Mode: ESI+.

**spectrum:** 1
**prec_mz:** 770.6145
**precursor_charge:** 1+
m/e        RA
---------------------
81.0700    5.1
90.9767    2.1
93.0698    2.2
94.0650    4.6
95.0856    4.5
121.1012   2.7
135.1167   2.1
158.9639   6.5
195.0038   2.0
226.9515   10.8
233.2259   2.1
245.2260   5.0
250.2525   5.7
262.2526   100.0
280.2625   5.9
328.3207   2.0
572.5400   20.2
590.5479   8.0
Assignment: Lipid HexCer 38:2;O3 (C44H83NO9, [M+H]+); chains and positions are not fixed. Retention 449 s.
Peak assignments: 590.5479 C38H72NO3+; 572.5400 C38H70NO2+; 280.2625 C18H34NO+; 262.2526 C18H32N+; 250.2525 C17H32N+; 245.2260 C18H29+; 95.0856 C7H11+; 94.0650 C6H8N+; 81.0700 C6H9+

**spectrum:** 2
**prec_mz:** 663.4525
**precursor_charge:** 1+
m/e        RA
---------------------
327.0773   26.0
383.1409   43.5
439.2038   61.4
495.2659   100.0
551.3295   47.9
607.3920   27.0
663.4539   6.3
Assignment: Level 2: Tris(2,4-di-tert-butylphenyl)phosphate | C42H63O4P | [M+H]+ | CC(C)(C)c1ccc(OP(=O)(Oc2ccc(C(C)(C)C)cc2C(C)(C)C)Oc2ccc(C(C)(C)C)cc2C(C)(C)C)c(C(C)(C)C)c1. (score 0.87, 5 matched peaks). Retention 451 s.
Peak assignments: 663.4539 C42H64O4P+ precursor; 607.3920 C38H56O4P+; 551.3295 C34H48O4P+; 495.2659 C30H40O4P+; 439.2038 C26H32O4P+; 383.1409 C22H24O4P+

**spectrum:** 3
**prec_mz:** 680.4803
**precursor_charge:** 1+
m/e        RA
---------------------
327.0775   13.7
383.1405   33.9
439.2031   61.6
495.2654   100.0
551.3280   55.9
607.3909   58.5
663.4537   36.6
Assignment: Tris(2,4-di-tert-butylphenyl)phosphate, CC(C)(C)c1ccc(OP(=O)(Oc2ccc(C(C)(C)C)cc2C(C)(C)C)Oc2ccc(C(C)(C)C)cc2C(C)(C)C)c(C(C)(C)C)c1 or a close isomer (C42H63O4P, [M+NH4]+). Class: Organic phosphoric acids and derivatives. Retention 454 s.
Peak assignments: 663.4537 C42H64O4P+; 607.3909 C38H56O4P+; 551.3280 C34H48O4P+; 495.2654 C30H40O4P+; 439.2031 C26H32O4P+; 383.1405 C22H24O4P+; 327.0775 C18H16O4P+
Structure candidates for C42H63O4P [M+NH4]+, most likely first: Tris(2,4-di-tert-butylphenyl)phosphate, CC(C)(C)c1ccc(OP(=O)(Oc2ccc(C(C)(C)C)cc2C(C)(C)C)Oc2ccc(C(C)(C)C)cc2C(C)(C)C)c(C(C)(C)C)c1 0.42; none of these 0.58

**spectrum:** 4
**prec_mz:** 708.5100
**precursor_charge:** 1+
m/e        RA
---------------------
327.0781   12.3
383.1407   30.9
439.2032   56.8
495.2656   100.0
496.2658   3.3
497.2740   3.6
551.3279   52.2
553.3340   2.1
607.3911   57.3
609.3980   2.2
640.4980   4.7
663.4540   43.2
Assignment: No confident match or formula. Retention 454 s.

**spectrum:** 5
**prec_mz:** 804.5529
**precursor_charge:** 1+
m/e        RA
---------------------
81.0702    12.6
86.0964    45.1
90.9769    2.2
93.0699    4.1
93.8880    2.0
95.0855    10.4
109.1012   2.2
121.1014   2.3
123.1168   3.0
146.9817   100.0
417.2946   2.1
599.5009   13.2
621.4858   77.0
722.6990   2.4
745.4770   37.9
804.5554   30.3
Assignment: Tentative: PC 36:4 (C44H80NO8P, [M+Na]+). Only the total of carbons and double bonds is known. Belongs to phosphatidylcholine. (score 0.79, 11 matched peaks). Retention 465 s.
Peak assignments: 804.5554 C44H80NNaO8P+ precursor; 745.4770 C41H71NaO8P+; 146.9817 C2H5NaO4P+; 123.1168 C9H15+; 121.1014 C9H13+; 109.1012 C8H13+; 95.0855 C7H11+; 93.0699 C7H9+; 86.0964 C5H12N+; 81.0702 C6H9+

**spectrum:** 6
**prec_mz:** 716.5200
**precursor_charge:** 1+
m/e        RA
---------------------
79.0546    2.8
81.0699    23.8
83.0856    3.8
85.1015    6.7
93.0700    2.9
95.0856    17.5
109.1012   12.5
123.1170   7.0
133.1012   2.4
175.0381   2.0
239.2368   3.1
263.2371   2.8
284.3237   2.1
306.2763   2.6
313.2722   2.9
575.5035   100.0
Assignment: Lipid: PE 34:2 (C39H74NO8P, [M+H]+). Retention 467 s.
Peak assignments: 575.5035 C37H67O4+; 123.1170 C9H15+; 109.1012 C8H13+; 95.0856 C7H11+; 85.1015 C6H13+; 81.0699 C6H9+

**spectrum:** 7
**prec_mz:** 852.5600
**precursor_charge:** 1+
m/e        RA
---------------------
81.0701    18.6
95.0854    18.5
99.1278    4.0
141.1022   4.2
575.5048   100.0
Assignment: Fragments are those of a phosphatidylinositol. Mass fits PI 34:2, C43H79O13P, as [M+NH4]+. Retention 467 s.
Peak assignments: 575.5048 C37H67O4+; 95.0854 C7H11+; 81.0701 C6H9+

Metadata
Organism or sample type: Zea mays, Bacillus subtilis
Mass spectrometer: Q-Exactive
Preparation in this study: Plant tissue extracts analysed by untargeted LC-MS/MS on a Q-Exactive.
Material: seed
Time: time point T1
Study: Corn Time Laps II
